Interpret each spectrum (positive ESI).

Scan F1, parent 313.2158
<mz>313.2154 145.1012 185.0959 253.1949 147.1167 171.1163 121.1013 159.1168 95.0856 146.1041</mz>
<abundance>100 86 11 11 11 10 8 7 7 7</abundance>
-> The ion is C21H29O2+. (p = 0.99). tR 375 s.
Peaks: 313.2154 C21H29O2+ (precursor); 253.1949 C19H25+ (C2H4O2 lost); 185.0959 C13H13O+; 171.1163 C13H15+; 159.1168 C12H15+; 147.1167 C11H15+; 145.1012 C11H13+; 121.1013 C9H13+; 95.0856 C7H11+

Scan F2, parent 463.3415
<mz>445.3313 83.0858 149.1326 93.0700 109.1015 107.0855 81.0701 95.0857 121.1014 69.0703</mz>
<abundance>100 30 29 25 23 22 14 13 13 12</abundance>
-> The ion is C28H47O5+. (p = 1.00). tR 394 s.
Peaks: 445.3313 C28H45O4+ (H2O lost); 149.1326 C11H17+; 121.1014 C9H13+; 109.1015 C8H13+; 107.0855 C8H11+; 95.0857 C7H11+; 93.0700 C7H9+; 83.0858 C6H11+; 81.0701 C6H9+; 69.0703 C5H9+

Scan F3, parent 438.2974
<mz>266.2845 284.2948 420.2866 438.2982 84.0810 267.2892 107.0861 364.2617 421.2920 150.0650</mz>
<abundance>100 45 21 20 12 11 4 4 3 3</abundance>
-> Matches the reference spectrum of LPE O-16:1: C21H44NO6P, ion [M+H]+. tR 381 s.
Peaks: 438.2982 C21H45NO6P+ (precursor); 420.2866 C21H43NO5P+ (H2O lost); 364.2617 C18H39NO4P+ (C3H6O2 lost); 284.2948 C18H38NO+; 266.2845 C18H36N+; 84.0810 C5H10N+

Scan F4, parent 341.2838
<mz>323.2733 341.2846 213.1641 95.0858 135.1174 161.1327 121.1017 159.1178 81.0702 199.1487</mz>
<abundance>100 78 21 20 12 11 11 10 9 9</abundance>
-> The ion is C24H37O+. (p = 1.00). tR 395 s.
Peaks: 341.2846 C24H37O+ (precursor); 323.2733 C24H35+ (H2O lost); 213.1641 C16H21+; 199.1487 C15H19+; 161.1327 C12H17+; 159.1178 C12H15+; 135.1174 C10H15+; 121.1017 C9H13+; 95.0858 C7H11+; 81.0702 C6H9+

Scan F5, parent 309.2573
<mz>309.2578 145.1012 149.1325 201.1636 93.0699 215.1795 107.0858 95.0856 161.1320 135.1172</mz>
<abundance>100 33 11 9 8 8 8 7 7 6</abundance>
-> Best ion formula, uncertain: C23H33+. (p = 0.58). tR 384 s.
Peaks: 309.2578 C23H33+ (precursor); 215.1795 C16H23+ (C7H10 lost); 201.1636 C15H21+; 161.1320 C12H17+; 149.1325 C11H17+; 145.1012 C11H13+; 135.1172 C10H15+; 107.0858 C8H11+; 95.0856 C7H11+; 93.0699 C7H9+

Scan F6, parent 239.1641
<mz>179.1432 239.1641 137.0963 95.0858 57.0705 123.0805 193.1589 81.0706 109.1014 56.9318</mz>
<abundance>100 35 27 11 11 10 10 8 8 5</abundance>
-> The ion is C14H23O3+. (p = 1.00). tR 375 s.
Peaks: 239.1641 C14H23O3+ (precursor); 193.1589 C13H21O+ (CH2O2 lost); 179.1432 C12H19O+ (C2H4O2 lost); 137.0963 C9H13O+; 123.0805 C8H11O+; 109.1014 C8H13+; 95.0858 C7H11+; 81.0706 C6H9+; 57.0705 C4H9+

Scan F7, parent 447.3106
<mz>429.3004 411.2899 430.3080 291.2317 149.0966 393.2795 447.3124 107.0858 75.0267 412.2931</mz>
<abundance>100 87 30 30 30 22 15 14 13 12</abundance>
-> The ion is C27H43O5+. (p = 0.99). tR 358 s.
Peaks: 447.3124 C27H43O5+ (precursor); 430.3080 C27H42O4+•; 429.3004 C27H41O4+ (H2O lost); 411.2899 C27H39O3+ (2 H2O lost); 393.2795 C27H37O2+ (3 H2O lost); 291.2317 C19H31O2+; 149.0966 C10H13O+; 107.0858 C8H11+

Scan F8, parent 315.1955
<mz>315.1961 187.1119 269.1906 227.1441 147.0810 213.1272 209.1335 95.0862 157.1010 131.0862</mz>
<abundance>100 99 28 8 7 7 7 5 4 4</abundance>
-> [M+H]+ of C20H26O3. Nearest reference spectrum 1,4a-dimethyl-9-oxo-7-propan-2-yl-3,4,10,10a-tetrahydro-2H-phenanthrene-1-carboxylic acid, CC(C)c1ccc2c(c1)C(=O)CC1C(C)(C(=O)O)CCCC21C; the fit is partial, so an isomer is as likely. Compound class: Prenol lipids. tR 361 s.
Peaks: 315.1961 C20H27O3+ (precursor); 269.1906 C19H25O+ (CH2O2 lost); 227.1441 C16H19O+ (C4H8O2 lost); 213.1272 C15H17O+; 209.1335 C16H17+; 187.1119 C13H15O+; 147.0810 C10H11O+; 131.0862 C10H11+

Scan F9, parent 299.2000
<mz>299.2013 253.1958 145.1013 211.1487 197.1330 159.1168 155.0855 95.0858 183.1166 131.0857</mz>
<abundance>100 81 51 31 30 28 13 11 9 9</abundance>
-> The ion is C20H27O2+. Likely class: Prenol lipids. (p = 1.00). tR 387 s.
Peaks: 299.2013 C20H27O2+ (precursor); 253.1958 C19H25+ (CH2O2 lost); 211.1487 C16H19+ (C4H8O2 lost); 197.1330 C15H17+; 183.1166 C14H15+; 159.1168 C12H15+; 155.0855 C12H11+; 145.1013 C11H13+; 131.0857 C10H11+; 95.0858 C7H11+

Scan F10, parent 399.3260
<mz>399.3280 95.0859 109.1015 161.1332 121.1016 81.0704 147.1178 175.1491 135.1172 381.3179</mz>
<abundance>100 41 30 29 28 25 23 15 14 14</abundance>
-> The ion is C27H43O2+. (p = 0.98). tR 360 s.
Peaks: 399.3280 C27H43O2+ (precursor); 175.1491 C13H19+; 161.1332 C12H17+; 147.1178 C11H15+; 135.1172 C10H15+; 121.1016 C9H13+; 109.1015 C8H13+; 95.0859 C7H11+; 81.0704 C6H9+
Ranked candidates: 0.06 24-keto-25dehydrocholesterol, C=C(C)C(=O)CCC(C)C1CCC2C3CC=C4CC(O)CCC4(C)C3CCC12C as [M+H]+; 0.05 CC(CC#CC(C)(C)O)C1CCC2C3CC=C4CC(O)CCC4(C)C3CCC12C as [M+H]+; 0.05 Calcitriol, C=C1C(=CC=C2CCCC3(C)C2CCC3C(C)CCCC(C)(C)O)CC(O)CC1O as [M+H-H2O]+; 0.03 CC(C)=CC(=O)CC(C)C1CCC2C3CC=C4CC(O)CCC4(C)C3CCC12C as [M+H]+; 0.81 none of these

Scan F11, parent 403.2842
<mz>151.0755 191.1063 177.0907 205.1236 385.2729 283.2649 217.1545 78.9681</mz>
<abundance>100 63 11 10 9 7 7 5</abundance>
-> The ion is C25H39O4+. (p = 1.00). tR 390 s.
Peaks: 385.2729 C25H37O3+ (H2O lost); 191.1063 C12H15O2+; 177.0907 C11H13O2+; 151.0755 C9H11O2+

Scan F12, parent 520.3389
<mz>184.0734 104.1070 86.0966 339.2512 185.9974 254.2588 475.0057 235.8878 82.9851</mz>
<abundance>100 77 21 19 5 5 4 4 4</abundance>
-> Level 3: LPC 18:2 | C26H50NO7P | [M+H]+. The chain is known only by its carbons and double bonds. tR 362 s.
Peaks: 184.0734 C5H15NO4P+; 104.1070 C5H14NO+; 86.0966 C5H12N+

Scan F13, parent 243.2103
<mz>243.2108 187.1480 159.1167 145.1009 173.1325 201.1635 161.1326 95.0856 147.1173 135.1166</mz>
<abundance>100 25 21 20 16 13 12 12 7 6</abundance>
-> The ion is C18H27+. (p = 1.00). tR 378 s.
Peaks: 243.2108 C18H27+ (precursor); 201.1635 C15H21+ (C3H6 lost); 187.1480 C14H19+ (C4H8 lost); 173.1325 C13H17+ (C5H10 lost); 161.1326 C12H17+ (C6H10 lost); 159.1167 C12H15+ (C6H12 lost); 147.1173 C11H15+ (C7H12 lost); 145.1009 C11H13+ (C7H14 lost); 135.1166 C10H15+; 95.0856 C7H11+
Ranked candidates for C18H28O [M+H-H2O]+: 0.04 CCC=CCC=CCC=CC=CC(O)CC=CCC (in silico); 0.03 CCC=CCC=CC=CC(O)CC=CCC=CCC (in silico); 0.03 CCC=CCC=CCC=CCC=CC=CC(O)CC (in silico); 0.90 none of these

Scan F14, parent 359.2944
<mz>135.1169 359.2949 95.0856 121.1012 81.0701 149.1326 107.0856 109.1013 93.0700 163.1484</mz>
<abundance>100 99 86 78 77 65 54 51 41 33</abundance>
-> Level 2: Lithocholic acid | C24H40O3 | [M+H-H2O]+ | CC(CCC(=O)O)C1CCC2C3CCC4CC(O)CCC4(C)C3CCC12C. Compound class: Lipids and lipid-like molecules / Steroids and steroid derivatives. tR 396 s.
Peaks: 359.2949 C24H39O2+ (precursor); 163.1484 C12H19+; 149.1326 C11H17+; 135.1169 C10H15+; 121.1012 C9H13+; 109.1013 C8H13+; 107.0856 C8H11+; 95.0856 C7H11+; 93.0700 C7H9+; 81.0701 C6H9+

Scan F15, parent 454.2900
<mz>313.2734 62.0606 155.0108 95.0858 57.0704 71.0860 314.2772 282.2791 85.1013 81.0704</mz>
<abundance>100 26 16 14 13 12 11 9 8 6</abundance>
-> [M+H]+ of LPE 16:0, C21H44NO7P (rule-based lipid annotation). tR 370 s.
Peaks: 313.2734 C19H37O3+; 282.2791 C18H36NO+; 155.0108 C3H8O5P+; 95.0858 C7H11+; 85.1013 C6H13+; 81.0704 C6H9+; 71.0860 C5H11+; 62.0606 C2H8NO+; 57.0704 C4H9+

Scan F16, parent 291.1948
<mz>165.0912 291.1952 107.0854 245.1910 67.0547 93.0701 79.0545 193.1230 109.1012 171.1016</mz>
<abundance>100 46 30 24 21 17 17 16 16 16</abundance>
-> The ion is C18H27O3+. (p = 1.00). tR 373 s.
Peaks: 291.1952 C18H27O3+ (precursor); 245.1910 C17H25O+ (CH2O2 lost); 193.1230 C12H17O2+ (C6H10O lost); 171.1016 C9H15O3+; 165.0912 C10H13O2+; 109.1012 C8H13+; 107.0854 C8H11+; 93.0701 C7H9+; 79.0545 C6H7+; 67.0547 C5H7+

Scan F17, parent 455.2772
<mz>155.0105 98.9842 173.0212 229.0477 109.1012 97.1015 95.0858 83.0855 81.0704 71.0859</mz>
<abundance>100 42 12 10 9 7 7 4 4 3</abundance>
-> The ion is C21H44O8P+. Likely class: Glycerophospholipids. (p = 0.98). tR 374 s.
Peaks: 229.0477 C6H14O7P+; 173.0212 C3H10O6P+; 155.0105 C3H8O5P+; 109.1012 C8H13+; 98.9842 H4O4P+; 97.1015 C7H13+; 95.0858 C7H11+; 83.0855 C6H11+

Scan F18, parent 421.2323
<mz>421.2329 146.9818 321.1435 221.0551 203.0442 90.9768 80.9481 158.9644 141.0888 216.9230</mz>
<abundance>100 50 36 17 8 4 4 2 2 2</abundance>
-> C18H39NaO7P+; most likely C18H39O7P as [M+Na]+. No structure assigned. Likely class: Organic phosphoric acids and derivatives. (p = 0.99). tR 393 s.
Peaks: 421.2329 C18H39NaO7P+ (precursor); 321.1435 C12H27NaO6P+; 221.0551 C6H15NaO5P+; 203.0442 C6H13NaO4P+; 146.9818 C2H5NaO4P+
Ranked candidates for C18H39O7P [M+Na]+: 0.17 Tri(butoxyethyl)phosphate, CCCCOCCOP(=O)(OCCOCCCC)OCCOCCCC; 0.83 none of these

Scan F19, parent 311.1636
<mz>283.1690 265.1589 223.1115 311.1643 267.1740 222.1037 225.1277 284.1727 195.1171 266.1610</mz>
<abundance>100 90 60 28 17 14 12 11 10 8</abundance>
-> The ion is C20H23O3+. (p = 0.97). tR 381 s.
Peaks: 311.1643 C20H23O3+ (precursor); 283.1690 C19H23O2+ (CO lost); 267.1740 C19H23O+ (CO2 lost); 265.1589 C19H21O+ (CH2O2 lost); 225.1277 C16H17O+ (C4H6O2 lost); 223.1115 C16H15O+ (C4H8O2 lost); 222.1037 C16H14O+•; 195.1171 C15H15+

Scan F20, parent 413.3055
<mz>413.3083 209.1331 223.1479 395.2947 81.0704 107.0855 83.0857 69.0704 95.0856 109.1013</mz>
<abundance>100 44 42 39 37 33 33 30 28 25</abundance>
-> Unassigned. tR 357 s.

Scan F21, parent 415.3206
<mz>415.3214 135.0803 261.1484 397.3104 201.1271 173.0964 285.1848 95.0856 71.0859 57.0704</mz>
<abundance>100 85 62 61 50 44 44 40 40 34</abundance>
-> The ion is C27H43O3+. (p = 0.99). tR 400 s.
Peaks: 415.3214 C27H43O3+ (precursor); 397.3104 C27H41O2+ (H2O lost); 285.1848 C19H25O2+; 261.1484 C16H21O3+; 201.1271 C14H17O+; 173.0964 C12H13O+; 135.0803 C9H11O+; 95.0856 C7H11+; 71.0859 C5H11+; 57.0704 C4H9+

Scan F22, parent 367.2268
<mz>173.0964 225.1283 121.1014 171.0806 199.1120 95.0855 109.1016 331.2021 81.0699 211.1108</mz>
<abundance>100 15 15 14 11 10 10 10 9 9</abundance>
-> The ion is C24H31O3+. Likely class: Steroids and steroid derivatives. (p = 1.00). tR 355 s.
Peaks: 225.1283 C16H17O+; 199.1120 C14H15O+; 173.0964 C12H13O+; 171.0806 C12H11O+; 121.1014 C9H13+; 109.1016 C8H13+; 95.0855 C7H11+; 81.0699 C6H9+

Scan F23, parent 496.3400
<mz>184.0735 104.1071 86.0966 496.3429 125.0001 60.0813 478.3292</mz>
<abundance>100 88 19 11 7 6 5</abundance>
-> Lipid: LPC 16:0 (C24H50NO7P, [M+H]+). tR 374 s.
Peaks: 496.3429 C24H51NO7P+ (precursor); 478.3292 C24H49NO6P+ (H2O lost); 184.0735 C5H15NO4P+; 125.0001 C2H6O4P+; 104.1071 C5H14NO+; 86.0966 C5H12N+; 60.0813 C3H10N+

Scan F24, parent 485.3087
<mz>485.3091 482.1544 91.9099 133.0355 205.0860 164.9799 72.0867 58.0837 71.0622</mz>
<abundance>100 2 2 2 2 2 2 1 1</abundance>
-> No confident match or formula. tR 399 s.

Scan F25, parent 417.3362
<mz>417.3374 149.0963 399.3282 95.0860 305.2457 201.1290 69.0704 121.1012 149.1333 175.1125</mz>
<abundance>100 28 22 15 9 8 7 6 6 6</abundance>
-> The ion is C27H45O3+. (p = 0.98). tR 372 s.
Peaks: 417.3374 C27H45O3+ (precursor); 175.1125 C12H15O+; 149.1333 C11H17+; 149.0963 C10H13O+; 121.1012 C9H13+; 95.0860 C7H11+; 69.0704 C5H9+
Ranked candidates for C27H44O3 [M+H]+: 0.22 3beta,26-dihydroxycholest-5-en-7-one, CC(CO)CCCC(C)C1CCC2C3C(=O)C=C4CC(O)CCC4(C)C3CCC12C; 0.13 CC(C)CCCC(C)C1CCC2C3=CC(=O)C4CC(O)C(O)CC4(C)C3CCC21C; 0.10 CC(CCCC(C)(C)O)C1CCC2C3CC=C4C(=O)C(O)CCC4(C)C3CCC12C; 0.08 7-keto-25-hydroxycholesterol, CC(CCCC(C)(C)O)C1CCC2C3C(=O)C=C4CC(O)CCC4(C)C3CCC12C; 0.06 5alpha,8alpha-epidioxycholest-6-en-3beta-ol, CC(C)CCCC(C)C1CCC2C1(C)CCC1C23C=CC2(CC(O)CCC12C)OO3; 0.41 none of these

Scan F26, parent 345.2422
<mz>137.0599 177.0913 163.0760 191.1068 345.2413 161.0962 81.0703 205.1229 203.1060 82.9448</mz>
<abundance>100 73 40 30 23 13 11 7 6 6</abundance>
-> The ion is C22H33O3+. (p = 1.00). tR 389 s.
Peaks: 345.2413 C22H33O3+ (precursor); 205.1229 C13H17O2+; 203.1060 C13H15O2+; 191.1068 C12H15O2+; 177.0913 C11H13O2+; 163.0760 C10H11O2+; 161.0962 C11H13O+; 137.0599 C8H9O2+; 81.0703 C6H9+

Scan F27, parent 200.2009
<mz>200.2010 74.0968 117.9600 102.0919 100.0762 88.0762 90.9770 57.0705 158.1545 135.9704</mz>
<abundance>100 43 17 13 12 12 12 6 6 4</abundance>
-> C12H26NO+; most likely C12H25NO as [M+H]+. No structure assigned. Likely class: Fatty Acyls. (p = 0.96). tR 359 s.
Peaks: 200.2010 C12H26NO+ (precursor); 158.1545 C9H20NO+ (C3H6 lost); 102.0919 C5H12NO+ (C7H14 lost); 100.0762 C5H10NO+; 88.0762 C4H10NO+; 74.0968 C4H12N+; 57.0705 C4H9+
Ranked candidates for C12H25NO [M+H]+: 0.09 N,N-diethyloctanamide, CCCCCCCC(=O)N(CC)CC; 0.07 Dodecanamide, CCCCCCCCCCCC(N)=O; 0.84 none of these

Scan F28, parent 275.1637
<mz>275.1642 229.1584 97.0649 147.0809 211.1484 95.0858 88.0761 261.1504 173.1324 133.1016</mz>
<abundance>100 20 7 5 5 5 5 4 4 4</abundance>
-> The ion is C17H23O3+. (p = 1.00). tR 379 s.
Peaks: 275.1642 C17H23O3+ (precursor); 229.1584 C16H21O+ (CH2O2 lost); 211.1484 C16H19+ (CH2O2 + H2O lost); 173.1324 C13H17+; 147.0809 C10H11O+; 133.1016 C10H13+; 97.0649 C6H9O+; 95.0858 C7H11+

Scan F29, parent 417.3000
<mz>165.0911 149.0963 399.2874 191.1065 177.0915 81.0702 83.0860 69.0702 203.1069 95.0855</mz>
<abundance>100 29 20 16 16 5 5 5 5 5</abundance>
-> The ion is C26H41O4+. (p = 1.00). tR 390 s.
Peaks: 203.1069 C13H15O2+; 191.1065 C12H15O2+; 177.0915 C11H13O2+; 165.0911 C10H13O2+; 149.0963 C10H13O+; 95.0855 C7H11+; 83.0860 C6H11+; 81.0702 C6H9+; 69.0702 C5H9+

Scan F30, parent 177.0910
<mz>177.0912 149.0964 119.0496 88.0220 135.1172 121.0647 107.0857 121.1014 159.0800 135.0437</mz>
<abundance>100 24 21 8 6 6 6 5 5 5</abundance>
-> The ion is C11H13O2+. (p = 1.00). tR 391 s.
Peaks: 177.0912 C11H13O2+ (precursor); 159.0800 C11H11O+ (H2O lost); 149.0964 C10H13O+ (CO lost); 135.0437 C8H7O2+ (C3H6 lost); 121.1014 C9H13+ (C2O2 lost); 121.0647 C8H9O+ (C3H4O lost); 119.0496 C8H7O+ (C3H6O lost); 107.0857 C8H11+ (C3H2O2 lost)

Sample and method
Sample origin: Rattus norvegicus
Instrument: Q Exactive
Preparation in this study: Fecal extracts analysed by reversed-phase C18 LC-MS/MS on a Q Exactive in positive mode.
Material: feces
Treatment: control diet
Setting: chronic disruption of rhythms
Project: ONR Primary - Rat - fecal
